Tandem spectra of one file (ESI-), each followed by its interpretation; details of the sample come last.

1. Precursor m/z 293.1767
strong (>30%): 236.1065 [C13H16O4-•] 221.1553 [C14H21O2- loss of C3H4O2] 293.1793 [C17H25O4- precursor]
medium (5-30%): 220.1479 [C14H20O2-•] 157.0119 220.9632
Assignment: Composition C17H25O4-; not identified further. (p = 1.00). RT 16.0 min. Energy setting: 25.

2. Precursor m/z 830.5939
strong (>30%): 281.2493 [C18H33O2-]
medium (5-30%): 770.5764 301.9491 286.7143 287.7748 304.7605
Assignment: Level 3: PC 18:1_18:1 | C44H84NO8P | [M+HCOO]-. RT 15.9 min. Energy setting: 25.

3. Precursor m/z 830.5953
strong (>30%): 281.2503 [C18H33O2-]
medium (5-30%): 770.5767 216.0012 783.0661 218.8588 83.9076
Assignment: Fragments are those of a phosphatidylcholine. Mass fits PC 18:1_18:1, C44H84NO8P, as [M+HCOO]-. RT 15.6 min. Energy setting: 25.

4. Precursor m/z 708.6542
strong (>30%): 662.6484 [C43H84NO3- loss of CH2O2]
medium (5-30%): 406.4074 [C27H52NO-] 263.2387 [C18H31O-] 681.8905
Assignment: Composition C44H86NO5-; not identified further. Class: Sphingolipids. (p = 0.99). RT 15.6 min. Energy setting: 25.

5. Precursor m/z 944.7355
strong (>30%): 281.2495 [C18H33O2-] 395.3893
medium (5-30%): 884.7162 [C51H99NO8P- loss of C2H4O2] 215.7992 203.0118 [C7H8O5P-] 238.1541 145.1426
Assignment: Fragments are those of a phosphatidylcholine. Mass fits PC 18:1_26:0, C52H102NO8P, as [M+HCOO]-. RT 15.9 min. Energy setting: 25.

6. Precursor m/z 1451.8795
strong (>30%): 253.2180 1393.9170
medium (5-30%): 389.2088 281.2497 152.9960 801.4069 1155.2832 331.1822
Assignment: No confident match or formula. RT 15.9 min. Energy setting: 25.

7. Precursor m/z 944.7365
strong (>30%): 281.2498 [C18H33O2-] 884.7147 [C51H99NO8P- loss of C2H4O2]
medium (5-30%): 395.3914 [C26H51O2-]
Assignment: Fragments are those of a phosphatidylcholine. Mass fits PC 18:1_26:0, C52H102NO8P, as [M+HCOO]-. RT 15.8 min. Energy setting: 25.

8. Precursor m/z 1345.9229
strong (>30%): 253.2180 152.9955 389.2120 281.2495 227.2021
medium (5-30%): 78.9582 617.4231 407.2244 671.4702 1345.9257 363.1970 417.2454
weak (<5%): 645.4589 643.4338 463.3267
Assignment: Unknown. RT 15.9 min. Energy setting: 25.

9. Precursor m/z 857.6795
strong (>30%): 797.6602
medium (5-30%): 168.0434 [C4H11NO4P-] 763.4371 296.7300 217.8472 403.4488 181.0772 [C12H9N2-] 396.4694 777.9214 78.9582 138.9646 80.0041
Assignment: Fragments are those of a sphingomyelin. Mass fits SM 42:2;O2, C47H93N2O6P, as [M+HCOO]-. RT 15.6 min. Energy setting: 25.

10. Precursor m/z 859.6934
strong (>30%): 799.6735 [C46H92N2O6P- loss of C2H4O2]
medium (5-30%): 168.0434 [C4H11NO4P-] 426.3454 679.4064 673.8401 102.0981 101.0073 81.9125
Assignment: SM 42:1;O2, C47H95N2O6P, [M+HCOO]-; sphingomyelin by its class-specific fragments. RT 16.0 min. Energy setting: 25.

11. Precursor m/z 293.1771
strong (>30%): 236.1059 [C13H16O4-•] 221.1548 [C14H21O2- loss of C3H4O2] 293.1785 [C17H25O4- precursor] 157.0120
medium (5-30%): 89.0235 220.1483 [C14H20O2-•] 156.8955 201.9737 93.9963 88.0860
Assignment: Likely formula C17H26O4 ([M-H]-, ion C17H25O4-). (p = 0.97). RT 15.7 min. Energy setting: 25.

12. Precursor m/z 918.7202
strong (>30%): 255.2342 [C16H31O2-] 395.3886 858.6981 [C49H97NO8P- loss of C2H4O2]
medium (5-30%): 367.3578 350.3712 136.0423 216.8068 255.9065
Assignment: phosphatidylcholine; PC 16:0_26:0; C50H100NO8P; [M+HCOO]-. RT 15.7 min. Energy setting: 25.

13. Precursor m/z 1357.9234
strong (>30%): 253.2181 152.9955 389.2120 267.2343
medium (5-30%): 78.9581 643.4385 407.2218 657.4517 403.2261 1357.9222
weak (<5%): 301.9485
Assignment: No annotation. RT 15.7 min. Energy setting: 25.

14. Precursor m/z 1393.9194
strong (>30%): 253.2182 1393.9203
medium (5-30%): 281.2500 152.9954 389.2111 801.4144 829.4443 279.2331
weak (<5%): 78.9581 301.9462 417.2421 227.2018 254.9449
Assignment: Unassigned. RT 16.0 min. Energy setting: 25.

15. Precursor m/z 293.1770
strong (>30%): 236.1062 [C13H16O4-•] 221.1546 [C14H21O2- loss of C3H4O2] 293.1777 [C17H25O4- precursor] 89.0235 157.0116
medium (5-30%): 220.1463 215.2415 156.8958 156.9985 240.7443 149.8578 161.0868
Assignment: Likely formula C17H26O4 ([M-H]-, ion C17H25O4-). (p = 0.96). RT 15.6 min. Energy setting: 25.

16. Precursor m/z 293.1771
strong (>30%): 236.1052 [C13H16O4-•] 221.1547 [C14H21O2- loss of C3H4O2] 293.1787 [C17H25O4- precursor] 89.0235
medium (5-30%): 157.0114 220.1467 [C14H20O2-•] 214.0315 214.0119 158.0983 286.1558
Assignment: Likely formula C17H26O4 ([M-H]-, ion C17H25O4-). (p = 0.96). RT 15.8 min. Energy setting: 25.

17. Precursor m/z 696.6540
strong (>30%): 650.6476 [C42H84NO3- loss of CH2O2]
medium (5-30%): 392.3931 367.3602 [C24H47O2-]
weak (<5%): 86.0312
Assignment: Composition C43H86NO5-; not identified further. Class: Sphingolipids. (p = 1.00). RT 15.7 min. Energy setting: 25.

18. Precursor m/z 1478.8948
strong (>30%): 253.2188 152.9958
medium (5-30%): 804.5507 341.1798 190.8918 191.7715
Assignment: No annotation. RT 16.0 min. Energy setting: 25.

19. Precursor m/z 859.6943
strong (>30%): 799.6727 [C46H92N2O6P- loss of C2H4O2]
medium (5-30%): 168.0434 [C4H11NO4P-] 78.9581 623.6156
weak (<5%): 739.8702 511.5815
Assignment: sphingomyelin; SM 42:1;O2; C47H95N2O6P; [M+HCOO]-. RT 15.8 min. Energy setting: 25.

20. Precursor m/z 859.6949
strong (>30%): 799.6735 [C46H92N2O6P- loss of C2H4O2]
medium (5-30%): 168.0429 [C4H11NO4P-] 255.2338 [C16H31O2-] 78.9580 395.3902 [C26H51O2-] 396.3972 256.2374 443.3340 [C32H43O-] 104.1416 848.2888 239.9762
Assignment: SM 42:1;O2, C47H95N2O6P, [M+HCOO]-; sphingomyelin by its class-specific fragments. Only the total of carbons and double bonds is known. RT 15.6 min. Energy setting: 25.

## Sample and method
Organism or sample type: Homo sapiens
Instrument: ABI Sciex 6600 TripleTOF
Sample: strain: PLC/PRF/5 (PLC) hepatocellular carcinoma cell line; material: Cultured cells; genotype: circLARP2 knockout; chromatography: HILIC; ACQUITY UPLC BEH Amide (100 x 2.1mm,1.7um)
Study: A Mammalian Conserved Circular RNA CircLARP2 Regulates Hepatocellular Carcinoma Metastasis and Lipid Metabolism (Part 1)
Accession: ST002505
